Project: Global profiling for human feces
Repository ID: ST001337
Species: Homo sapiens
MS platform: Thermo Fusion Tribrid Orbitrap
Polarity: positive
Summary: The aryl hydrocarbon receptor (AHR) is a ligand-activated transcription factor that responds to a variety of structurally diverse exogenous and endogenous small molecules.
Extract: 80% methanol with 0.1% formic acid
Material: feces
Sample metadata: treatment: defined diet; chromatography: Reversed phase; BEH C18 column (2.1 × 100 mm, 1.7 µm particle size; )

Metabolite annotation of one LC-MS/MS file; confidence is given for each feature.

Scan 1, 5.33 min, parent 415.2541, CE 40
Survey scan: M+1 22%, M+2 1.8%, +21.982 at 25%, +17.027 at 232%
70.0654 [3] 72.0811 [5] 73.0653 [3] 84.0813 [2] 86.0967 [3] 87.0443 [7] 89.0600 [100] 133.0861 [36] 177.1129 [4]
C18H38O10, seen as [M+H]+; assigned to Nonaethylene glycol, OCCOCCOCCOCCOCCOCCOCCOCCOCCO. Class: Organooxygen compounds. (p = 0.90).
Peak assignments: 177.1129 C8H17O4+ | 133.0861 C6H13O3+ | 89.0600 C4H9O2+ | 87.0443 C4H7O2+
Possible structures for C18H38O10 [M+H]+ (probability): Nonaethylene glycol, OCCOCCOCCOCCOCCOCCOCCOCCOCCO (0.90) | not listed (0.10)

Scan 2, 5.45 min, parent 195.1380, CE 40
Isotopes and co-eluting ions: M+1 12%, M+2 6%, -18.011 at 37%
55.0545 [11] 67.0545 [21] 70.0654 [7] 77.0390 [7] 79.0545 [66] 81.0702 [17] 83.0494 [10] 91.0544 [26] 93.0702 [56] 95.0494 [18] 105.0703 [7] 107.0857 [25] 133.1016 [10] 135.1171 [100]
Ion formula C12H19O2+; adduct and structure open. (p = 1.00).
Peak assignments: 135.1171 C10H15+ (loss of C2H4O2) | 133.1016 C10H13+ (loss of C2H6O2) | 107.0857 C8H11+ (loss of C4H8O2) | 105.0703 C8H9+ (loss of C4H10O2) | 95.0494 C6H7O+ | 93.0702 C7H9+ | 91.0544 C7H7+ | 83.0494 C5H7O+ | 81.0702 C6H9+ | 79.0545 C6H7+ | 77.0390 C6H5+ | 67.0545 C5H7+ | 55.0545 C4H7+

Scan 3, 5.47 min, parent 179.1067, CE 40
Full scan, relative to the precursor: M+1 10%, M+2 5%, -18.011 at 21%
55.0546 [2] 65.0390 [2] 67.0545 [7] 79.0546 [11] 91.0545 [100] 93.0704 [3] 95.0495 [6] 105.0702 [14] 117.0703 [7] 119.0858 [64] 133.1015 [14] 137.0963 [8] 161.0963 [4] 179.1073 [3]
Ion formula C11H15O2+; adduct and structure open. (p = 1.00).
Peak assignments: 179.1073 precursor | 137.0963 C9H13O+ (loss of C2H2O) | 133.1015 C10H13+ (loss of CH2O2) | 119.0858 C9H11+ (loss of C2H4O2) | 117.0703 C9H9+ (loss of C2H6O2) | 105.0702 C8H9+ (loss of C3H6O2) | 95.0495 C6H7O+ (loss of C5H8O) | 91.0545 C7H7+ (loss of C4H8O2) | 79.0546 C6H7+ | 67.0545 C5H7+

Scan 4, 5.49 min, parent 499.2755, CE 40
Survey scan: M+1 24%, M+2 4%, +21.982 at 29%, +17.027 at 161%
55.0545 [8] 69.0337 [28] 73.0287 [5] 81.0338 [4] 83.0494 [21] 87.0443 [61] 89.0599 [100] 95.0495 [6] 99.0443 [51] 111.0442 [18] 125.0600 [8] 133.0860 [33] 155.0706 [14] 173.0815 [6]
Likely formula C22H42O12 ([M+H]+, ion C22H43O12+). (p = 0.94).
Peak assignments: 173.0815 C8H13O4+ | 155.0706 C8H11O3+ | 133.0860 C6H13O3+ | 125.0600 C7H9O2+ | 111.0442 C6H7O2+ | 99.0443 C5H7O2+ | 95.0495 C6H7O+ | 89.0599 C4H9O2+ | 87.0443 C4H7O2+ | 83.0494 C5H7O+ | 81.0338 C5H5O+ | 73.0287 C3H5O2+ | 69.0337 C4H5O+ | 55.0545 C4H7+
Possible structures for C22H42O12 [M+H]+ (probability): OCCOCCOCCOCCOC1COC2C(OCCOCCOCCOCCO)COC12 (0.43) | O=C(CCCCC(=O)OCCOCCOCCOCCO)OCCOCCOCCOCCO (0.11) | not listed (0.46)

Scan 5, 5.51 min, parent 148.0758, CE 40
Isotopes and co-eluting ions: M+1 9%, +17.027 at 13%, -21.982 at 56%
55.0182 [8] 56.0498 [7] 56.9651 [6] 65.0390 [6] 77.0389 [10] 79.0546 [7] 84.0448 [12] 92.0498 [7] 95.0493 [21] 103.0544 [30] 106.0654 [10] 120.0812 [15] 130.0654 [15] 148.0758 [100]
Ion formula C9H10NO+; adduct and structure open. (p = 1.00).
Peak assignments: 148.0758 precursor | 130.0654 C9H8N+ (loss of H2O) | 120.0812 C8H10N+ (loss of CO) | 106.0654 C7H8N+ (loss of C2H2O) | 103.0544 C8H7+ (loss of CH3NO) | 95.0493 C6H7O+ (loss of C3H3N) | 92.0498 C6H6N+ (loss of C3H4O) | 84.0448 C4H6NO+ (loss of C5H4) | 79.0546 C6H7+ (loss of C3H3NO) | 77.0389 C6H5+ (loss of C3H5NO) | 65.0390 C5H5+ (loss of C4H5NO) | 56.0498 C3H6N+ (loss of C6H4O) | 55.0182 C3H3O+ (loss of C6H7N)

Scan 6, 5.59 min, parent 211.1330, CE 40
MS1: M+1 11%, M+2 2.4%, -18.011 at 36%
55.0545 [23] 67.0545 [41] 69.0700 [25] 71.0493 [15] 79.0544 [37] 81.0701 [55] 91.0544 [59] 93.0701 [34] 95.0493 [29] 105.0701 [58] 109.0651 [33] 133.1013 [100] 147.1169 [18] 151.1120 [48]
[M+H]+, C12H18O3, CCC=CCC1C(=O)CCC1CC(=O)O, Jasmonic acid [level 2]. Compound class: Lipids and lipid-like molecules / Fatty Acyls.
Peak assignments: 151.1120 C10H15O+ (loss of C2H4O2) | 147.1169 C11H15+ (loss of CH2O2 + H2O) | 133.1013 C10H13+ (loss of C2H6O3) | 109.0651 C7H9O+ | 105.0701 C8H9+ | 95.0493 C6H7O+ | 93.0701 C7H9+ | 91.0544 C7H7+ | 81.0701 C6H9+ | 79.0544 C6H7+ | 71.0493 C4H7O+ | 69.0700 C5H9+ | 67.0545 C5H7+ | 55.0545 C4H7+

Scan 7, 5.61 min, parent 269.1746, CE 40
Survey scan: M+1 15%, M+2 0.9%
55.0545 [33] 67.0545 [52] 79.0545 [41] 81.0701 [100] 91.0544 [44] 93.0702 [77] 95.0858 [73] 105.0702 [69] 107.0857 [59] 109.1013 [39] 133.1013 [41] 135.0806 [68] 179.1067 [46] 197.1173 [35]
Ion formula C15H25O4+; adduct and structure open. (p = 1.00).
Peak assignments: 197.1173 C11H17O3+ (loss of C4H8O) | 179.1067 C11H15O2+ (loss of C4H10O2) | 135.0806 C9H11O+ | 133.1013 C10H13+ | 109.1013 C8H13+ | 107.0857 C8H11+ | 105.0702 C8H9+ | 95.0858 C7H11+ | 93.0702 C7H9+ | 91.0544 C7H7+ | 81.0701 C6H9+ | 79.0545 C6H7+ | 67.0545 C5H7+ | 55.0545 C4H7+

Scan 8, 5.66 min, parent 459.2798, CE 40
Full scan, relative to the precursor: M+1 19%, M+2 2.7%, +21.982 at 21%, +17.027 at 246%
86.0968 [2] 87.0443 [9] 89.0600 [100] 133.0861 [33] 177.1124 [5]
C20H42O11, seen as [M+H]+; assigned to decaethylene glycol, OCCOCCOCCOCCOCCOCCOCCOCCOCCOCCO. Class: Organooxygen compounds. (p = 0.92).
Peak assignments: 177.1124 C8H17O4+ | 133.0861 C6H13O3+ | 89.0600 C4H9O2+ | 87.0443 C4H7O2+
Possible structures for C20H42O11 [M+H]+ (probability): decaethylene glycol, OCCOCCOCCOCCOCCOCCOCCOCCOCCOCCO (0.92) | not listed (0.08)

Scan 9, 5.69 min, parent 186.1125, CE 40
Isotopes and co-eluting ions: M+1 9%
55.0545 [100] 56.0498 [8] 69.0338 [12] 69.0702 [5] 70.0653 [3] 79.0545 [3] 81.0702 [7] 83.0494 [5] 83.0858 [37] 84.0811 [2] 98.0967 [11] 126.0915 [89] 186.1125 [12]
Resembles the [M+H]+ spectrum of Levetiracetam acid (CCC(C(=O)O)N1CCCC1=O, m/z 172.0968); the precursor differs by +CH2. So [M+H]+ of C9H15NO3. The scaffold is a hypothesis.
Peak assignments: 186.1125 precursor | 126.0915 C7H12NO+ (loss of C2H4O2) | 98.0967 C6H12N+ (loss of C3H4O3) | 84.0811 C5H10N+ | 83.0858 C6H11+ | 83.0494 C5H7O+ | 70.0653 C4H8N+ | 69.0702 C5H9+ | 69.0338 C4H5O+ | 56.0498 C3H6N+ | 55.0545 C4H7+

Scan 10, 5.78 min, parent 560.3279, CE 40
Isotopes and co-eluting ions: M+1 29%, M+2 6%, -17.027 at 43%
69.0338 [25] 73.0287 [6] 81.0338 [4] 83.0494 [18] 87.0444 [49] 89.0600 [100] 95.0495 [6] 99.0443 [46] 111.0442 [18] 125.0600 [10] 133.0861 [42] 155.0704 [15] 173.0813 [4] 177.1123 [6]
Likely formula C24H46O13 ([M+NH4]+, ion C24H50NO13+). (p = 0.98).
Peak assignments: 177.1123 C8H17O4+ | 173.0813 C8H13O4+ | 155.0704 C8H11O3+ | 133.0861 C6H13O3+ | 125.0600 C7H9O2+ | 111.0442 C6H7O2+ | 99.0443 C5H7O2+ | 95.0495 C6H7O+ | 89.0600 C4H9O2+ | 87.0444 C4H7O2+ | 83.0494 C5H7O+ | 81.0338 C5H5O+ | 73.0287 C3H5O2+ | 69.0338 C4H5O+

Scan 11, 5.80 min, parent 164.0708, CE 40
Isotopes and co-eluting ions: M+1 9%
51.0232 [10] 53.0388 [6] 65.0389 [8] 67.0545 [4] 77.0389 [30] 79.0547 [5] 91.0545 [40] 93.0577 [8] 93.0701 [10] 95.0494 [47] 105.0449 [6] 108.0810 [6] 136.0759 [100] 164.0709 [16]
Ion formula C9H10NO2+; adduct and structure open. (p = 1.00).
Peak assignments: 164.0709 precursor | 136.0759 C8H10NO+ (loss of CO) | 108.0810 C7H10N+ (loss of C2O2) | 95.0494 C6H7O+ (loss of C3H3NO) | 93.0701 C7H9+ (loss of C2HNO2) | 91.0545 C7H7+ (loss of C2H3NO2) | 79.0547 C6H7+ (loss of C3H3NO2) | 77.0389 C6H5+ (loss of C3H5NO2) | 65.0389 C5H5+ (loss of C4H5NO2) | 53.0388 C4H5+ | 51.0232 C4H3+

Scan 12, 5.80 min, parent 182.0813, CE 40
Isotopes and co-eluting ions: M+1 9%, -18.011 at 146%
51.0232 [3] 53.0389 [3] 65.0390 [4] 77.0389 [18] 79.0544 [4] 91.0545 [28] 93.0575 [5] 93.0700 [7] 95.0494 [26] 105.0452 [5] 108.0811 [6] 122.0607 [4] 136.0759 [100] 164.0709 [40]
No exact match. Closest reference: p-coumaric acid, O=C(O)C=Cc1ccc(O)cc1 ([M+H]+ 165.0546), shifted by +17.0265 (+H3N). That gives C9H12NO3+. Treat the relationship as a lead only.
Peak assignments: 164.0709 C9H10NO2+ (loss of H2O) | 136.0759 C8H10NO+ (loss of CH2O2) | 108.0811 C7H10N+ (loss of C2H2O3) | 95.0494 C6H7O+ (loss of C3H5NO2) | 91.0545 C7H7+ (loss of C2H5NO3) | 65.0390 C5H5+

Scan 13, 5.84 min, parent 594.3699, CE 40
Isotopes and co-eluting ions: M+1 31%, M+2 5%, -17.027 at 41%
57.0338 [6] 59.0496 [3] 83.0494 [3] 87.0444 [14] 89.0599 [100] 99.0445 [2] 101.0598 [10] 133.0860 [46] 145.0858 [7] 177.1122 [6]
Likely formula C25H52O14 ([M+NH4]+, ion C25H56NO14+). Class: Glycerolipids. (p = 0.97).
Peak assignments: 177.1122 C8H17O4+ | 145.0858 C7H13O3+ | 133.0860 C6H13O3+ | 101.0598 C5H9O2+ | 89.0599 C4H9O2+ | 87.0444 C4H7O2+ | 57.0338 C3H5O+
Possible structures for C25H52O14 [M+NH4]+ (probability): OCCOCCOCCOCCOCCOCCOCC(O)COCCOCCOCCOCCOCCO (in silico) (0.07) | OCCOCCOCCOCCOCCOCCOCCOCCOCCOCCOCCOCC(O)CO (in silico) (0.05) | COC(O)COCCOCCOCCOCCOCCOCCOCCOCCOCCOCCOCCO (0.04) | OCCOCCOCCOCCOCCOCCOCCOCC(O)COCCOCCOCCOCCO (in silico) (0.03) | not listed (0.81)

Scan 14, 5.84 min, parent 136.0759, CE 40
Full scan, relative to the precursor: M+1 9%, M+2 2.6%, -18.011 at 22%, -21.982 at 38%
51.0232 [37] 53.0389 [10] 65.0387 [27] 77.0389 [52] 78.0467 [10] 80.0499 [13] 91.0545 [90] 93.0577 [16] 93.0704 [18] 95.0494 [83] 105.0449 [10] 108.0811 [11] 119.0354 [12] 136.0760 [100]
Ion formula C8H10NO+; adduct and structure open. (p = 1.00).
Peak assignments: 136.0760 precursor | 108.0811 C7H10N+ (loss of CO) | 95.0494 C6H7O+ (loss of C2H3N) | 93.0704 C7H9+ (loss of HNCO) | 91.0545 C7H7+ (loss of CH3NO) | 80.0499 C5H6N+ (loss of C3H4O) | 78.0467 C6H6+• | 77.0389 C6H5+ (loss of C2H5NO) | 65.0387 C5H5+ (loss of C3H5NO) | 53.0389 C4H5+ (loss of C4H5NO) | 51.0232 C4H3+ (loss of C4H7NO)

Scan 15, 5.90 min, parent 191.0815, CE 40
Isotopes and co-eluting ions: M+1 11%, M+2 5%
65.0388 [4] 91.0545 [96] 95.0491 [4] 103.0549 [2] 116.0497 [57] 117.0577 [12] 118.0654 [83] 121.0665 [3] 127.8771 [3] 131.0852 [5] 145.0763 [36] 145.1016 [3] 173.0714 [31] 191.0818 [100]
Likely formula C10H10N2O2 ([M+H]+, ion C10H11N2O2+). (p = 0.89).
Peak assignments: 191.0818 precursor | 173.0714 C10H9N2O+ (loss of H2O) | 145.0763 C9H9N2+ (loss of CH2O2) | 118.0654 C8H8N+ (loss of C2H3NO2) | 117.0577 C8H7N+• | 116.0497 C8H6N+ (loss of C2H5NO2) | 91.0545 C7H7+ | 65.0388 C5H5+
Possible structures for C10H10N2O2 [M+H]+ (probability): 6,7-dimethyl-1,4-dihydroquinoxaline-2,3-dione, Cc1cc2[nH]c(=O)c(=O)[nH]c2cc1C (0.12) | not listed (0.88)

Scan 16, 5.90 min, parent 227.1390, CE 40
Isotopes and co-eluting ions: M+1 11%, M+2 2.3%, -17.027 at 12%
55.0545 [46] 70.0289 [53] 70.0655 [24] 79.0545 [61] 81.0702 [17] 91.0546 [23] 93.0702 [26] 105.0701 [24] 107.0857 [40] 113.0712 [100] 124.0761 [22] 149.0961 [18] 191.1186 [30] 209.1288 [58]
Tentative composition C11H19N2O3+. (p = 0.80).
Peak assignments: 209.1288 C11H17N2O2+ (loss of H2O) | 191.1186 C11H15N2O+ (loss of 2 H2O) | 149.0961 C10H13O+ (loss of CH6N2O2) | 124.0761 C7H10NO+ | 113.0712 C5H9N2O+ | 107.0857 C8H11+ | 105.0701 C8H9+ | 93.0702 C7H9+ | 91.0546 C7H7+ | 81.0702 C6H9+ | 79.0545 C6H7+ | 70.0655 C4H8N+ | 70.0289 C3H4NO+ | 55.0545 C4H7+

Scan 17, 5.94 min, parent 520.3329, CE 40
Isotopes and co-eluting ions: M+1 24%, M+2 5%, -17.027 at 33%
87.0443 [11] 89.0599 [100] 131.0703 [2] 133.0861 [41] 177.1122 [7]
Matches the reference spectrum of undecaethylene glycol. Formula C22H46O12, ion [M+NH4]+, structure OCCOCCOCCOCCOCCOCCOCCOCCOCCOCCOCCO. Regioisomers cannot be ruled out by MS2.
Peak assignments: 177.1122 C8H17O4+ | 133.0861 C6H13O3+ | 131.0703 C6H11O3+ | 89.0599 C4H9O2+ | 87.0443 C4H7O2+

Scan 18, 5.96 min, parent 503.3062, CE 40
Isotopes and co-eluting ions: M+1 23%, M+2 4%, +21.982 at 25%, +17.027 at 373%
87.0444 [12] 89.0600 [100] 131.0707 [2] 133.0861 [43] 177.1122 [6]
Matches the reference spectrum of undecaethylene glycol. Formula C22H46O12, ion [M+H]+, structure OCCOCCOCCOCCOCCOCCOCCOCCOCCOCCOCCO. Belongs to Organic oxygen compounds / Organooxygen compounds.
Peak assignments: 177.1122 C8H17O4+ | 133.0861 C6H13O3+ | 131.0707 C6H11O3+ | 89.0600 C4H9O2+ | 87.0444 C4H7O2+

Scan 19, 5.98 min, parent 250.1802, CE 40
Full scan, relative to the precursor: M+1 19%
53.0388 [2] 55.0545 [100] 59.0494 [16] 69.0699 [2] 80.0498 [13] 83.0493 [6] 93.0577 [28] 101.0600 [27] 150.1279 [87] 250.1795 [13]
Ion formula C15H24NO2+; adduct and structure open. (p = 1.00).
Peak assignments: 250.1795 precursor | 150.1279 C10H16N+ | 101.0600 C5H9O2+ | 93.0577 C6H7N+• | 83.0493 C5H7O+ | 80.0498 C5H6N+ | 59.0494 C3H7O+ | 55.0545 C4H7+

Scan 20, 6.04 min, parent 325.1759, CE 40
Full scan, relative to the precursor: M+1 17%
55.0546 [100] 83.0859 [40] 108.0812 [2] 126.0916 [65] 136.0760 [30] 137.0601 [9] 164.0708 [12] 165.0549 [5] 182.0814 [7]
Tentative composition C16H25N2O5+. (p = 0.58).
Peak assignments: 182.0814 C9H12NO3+ | 165.0549 C9H9O3+ | 164.0708 C9H10NO2+ | 137.0601 C8H9O2+ | 136.0760 C8H10NO+ | 126.0916 C7H12NO+ | 83.0859 C6H11+ | 55.0546 C4H7+
